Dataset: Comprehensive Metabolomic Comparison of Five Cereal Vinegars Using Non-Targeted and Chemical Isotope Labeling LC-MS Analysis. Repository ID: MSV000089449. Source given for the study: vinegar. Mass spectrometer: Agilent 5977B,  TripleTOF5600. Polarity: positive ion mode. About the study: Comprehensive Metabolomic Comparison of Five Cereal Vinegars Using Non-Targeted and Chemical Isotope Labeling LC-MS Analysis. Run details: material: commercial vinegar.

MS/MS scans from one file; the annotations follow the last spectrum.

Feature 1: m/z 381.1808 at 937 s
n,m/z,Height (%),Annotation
1,151.074,31,
2,194.096,7,C14H12N+
3,232.104,9,
4,262.096,11,
5,264.085,6,
6,267.114,15,C16H15N2O2+
7,278.114,23,
8,280.136,8,
9,292.134,21,C19H18NO2+
10,293.141,13,
11,308.163,84,C20H22NO2+
12,338.131,23,
13,363.231,9,
14,381.183,100,precursor
Feature 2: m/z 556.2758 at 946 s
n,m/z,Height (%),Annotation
1,116.069,13,
2,144.080,40,C10H10N+
3,171.093,51,C11H11N2+
4,229.152,27,
5,281.139,11,
6,298.152,12,C12H20N5O4+
7,300.133,41,C16H18N3O3+
8,311.103,22,C17H15N2O4+
9,328.127,100,
10,377.134,10,C18H21N2O7+
11,441.192,14,
12,441.215,46,C23H29N4O5+
13,538.308,16,
14,538.339,16,
Feature 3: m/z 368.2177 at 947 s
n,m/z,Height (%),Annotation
1,70.067,34,
2,84.046,10,C4H6NO+
3,86.098,13,
4,129.066,8,C5H9N2O2+
5,144.102,100,C7H14NO2+
6,197.127,26,
Feature 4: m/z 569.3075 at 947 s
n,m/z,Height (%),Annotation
1,167.049,12,C12H7O+
2,168.080,14,C12H10N+
3,185.108,38,C12H13N2+
4,195.093,10,C13H11N2+
5,196.076,16,C13H10NO+
6,213.108,12,C6H17N2O6+
7,229.159,8,C16H21O+
8,280.119,10,
9,297.161,11,C18H21N2O2+
10,313.175,11,
11,324.129,17,C13H18N5O5+
12,341.160,70,C18H21N4O3+
13,454.242,100,C24H32N5O4+
14,569.305,50,precursor
Feature 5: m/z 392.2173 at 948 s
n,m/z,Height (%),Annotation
1,86.096,100,C5H12N+
2,120.080,33,C8H10N+
3,121.026,8,C2H5N2O4+
4,149.021,97,
5,150.028,57,
6,152.098,9,
7,166.086,28,C9H12NO2+
8,167.036,12,
9,227.140,14,C11H19N2O3+
10,234.100,19,
11,279.173,9,
12,293.211,12,C18H29O3+
13,330.172,13,C19H24NO4+
14,392.221,64,precursor

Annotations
1 (381.1808): Ion C22H25N2O4+, likely [M+H]+ of C22H24N2O4; structure open.
Possible structures for C22H24N2O4 [M+H]+ (probability): CCCOc1ccc(C2NC(C(=O)O)Cc3c2[nH]c2ccccc32)cc1OC 31% | COc1cc(C2NC(C(=O)O)Cc3c2[nH]c2ccccc32)ccc1OC(C)C 14% | CCOc1ccc(C2NC(C(=O)O)Cc3c2[nH]c2ccccc32)c(OCC)c1 6% | CCOc1ccc(C2NC(C(=O)O)Cc3c2[nH]c2ccccc32)cc1OCC 6% | other 43%
2 (556.2758): Ion C28H38N5O7+, likely [M+H]+ of C28H37N5O7; structure open.
3 (368.2177): Ion C18H30N3O5+, likely [M+H]+ of C18H29N3O5; structure open. Class: Carboxylic acids and derivatives.
Possible structures for C18H29N3O5 [M+H]+ (probability): CCOC(=O)C1CCCN1C(=O)C(NC(=O)C1CCC(=O)N1)C(C)CC (in silico) 10% | other 90%
4 (569.3075): Ion C29H41N6O6+, likely [M+H]+ of C29H40N6O6; structure open.
5 (392.2173): Ion C20H30N3O5+, likely [M+H]+ of C20H29N3O5; structure open. Class: Polypeptides.
Possible structures for C20H29N3O5 [M+H]+ (probability): CC(=O)NC(C)C(=O)NC(CC(C)C)C(=O)NC(Cc1ccccc1)C(=O)O (in silico) 16% | other 84%
